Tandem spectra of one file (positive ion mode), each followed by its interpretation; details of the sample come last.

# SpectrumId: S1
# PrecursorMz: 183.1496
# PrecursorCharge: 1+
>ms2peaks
72.0813 <0.48> <C4H10N+>
100.0751 <0.03>
156.1384 <1.00> <C9H18NO+ loss of HCN>
159.9680 <0.02>
183.1493 <0.80> <precursor>
-> Ion C10H19N2O+, likely [M+H]+ of C10H18N2O; structure open. Observed at 3.2 min.

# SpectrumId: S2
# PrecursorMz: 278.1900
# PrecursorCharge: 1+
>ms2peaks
84.8781 <0.01>
89.9517 <0.02>
105.0704 <0.08> <C8H9+>
115.0605 <0.03>
117.0697 <0.10> <C9H9+>
178.0765 <0.11> <C14H10+•>
179.0968 <0.03>
188.9469 <0.02>
190.0777 <0.03> <C15H10+•>
191.0837 <0.12>
202.0791 <0.01>
203.0832 <0.03>
204.0890 <0.06>
205.1026 <0.06>
207.1979 <0.01>
217.0999 <0.02>
218.1092 <0.03> <C17H14+•>
233.1322 <0.17> <C18H17+ loss of C2H7N>
261.0842 <0.02>
264.0574 <0.01>
270.9045 <0.02>
278.1899 <1.00> <precursor>
-> Composition C20H24N+; not identified further. Class: Dibenzocycloheptenes. Observed at 4.0 min.

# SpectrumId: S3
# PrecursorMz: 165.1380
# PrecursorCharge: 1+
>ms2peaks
82.0684 <0.19>
93.0646 <0.02>
95.0873 <0.08>
96.0803 <0.32> <C6H10N+ loss of C4H7N>
111.1178 <0.55> <C8H15+ loss of C2H2N2>
121.1041 <0.16>
138.1265 <1.00> <C9H16N+ loss of HCN>
140.9995 <0.06>
143.9847 <0.07>
148.0831 <0.09>
148.1000 <0.03>
154.0717 <0.10>
165.1373 <0.32> <precursor>
-> Ion C10H17N2+, likely [M+H]+ of C10H16N2; structure open. Observed at 4.2 min.
Possible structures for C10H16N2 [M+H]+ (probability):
30% 2,5-diisocyano-2,5-dimethylhexane, [C-]#[N+]C(C)(C)CCC(C)(C)[N+]#[C-]
15% 1,8-diisocyanooctane, [C-]#[N+]CCCCCCCC[N+]#[C-]
11% 2,2,5,5-tetramethylhexanedinitrile, CC(C)(C#N)CCC(C)(C)C#N
5% 2,5-diisocyano-2,4-dimethylhexane, [C-]#[N+]C(C)C(C)CC(C)(C)[N+]#[C-]
39% not listed

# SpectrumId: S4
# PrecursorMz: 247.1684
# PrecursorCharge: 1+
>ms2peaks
114.9633 <0.10>
124.0874 <1.00> <C6H10N3+>
125.0885 <0.08>
165.1127 <0.11> <C8H13N4+ loss of C4H6N2>
-> Composition C12H19N6+; not identified further. Observed at 5.7 min.

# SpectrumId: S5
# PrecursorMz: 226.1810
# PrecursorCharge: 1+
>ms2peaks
81.0703 <0.15> <C6H9+>
93.0712 <0.14>
95.0861 <0.39> <C7H11+>
97.0661 <0.10>
107.0852 <0.21> <C8H11+>
109.0670 <0.07>
109.1006 <0.04> <C8H13+>
117.0707 <0.05> <C9H9+>
121.1015 <0.08> <C9H13+>
128.1030 <0.03>
131.0872 <0.20>
147.1182 <0.18>
149.1335 <0.12>
163.1489 <0.34> <C12H19+ loss of CH5NO2>
165.1302 <0.05>
173.1323 <0.89> <C13H17+ loss of 2 H2O + NH3>
181.1579 <0.05> <C12H21O+ loss of CH3NO>
191.1433 <0.48> <C13H19O+ loss of H2O + NH3>
198.1829 <0.07>
208.1683 <0.25> <C13H22NO+ loss of H2O>
209.1528 <0.69> <C13H21O2+ loss of NH3>
226.1799 <1.00> <precursor>
-> Composition C13H24NO2+; not identified further. Observed at 7.5 min.

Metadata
Instrument: Maxis II qTOF
Run type: blank
Method: Maxis II qTOF
Study: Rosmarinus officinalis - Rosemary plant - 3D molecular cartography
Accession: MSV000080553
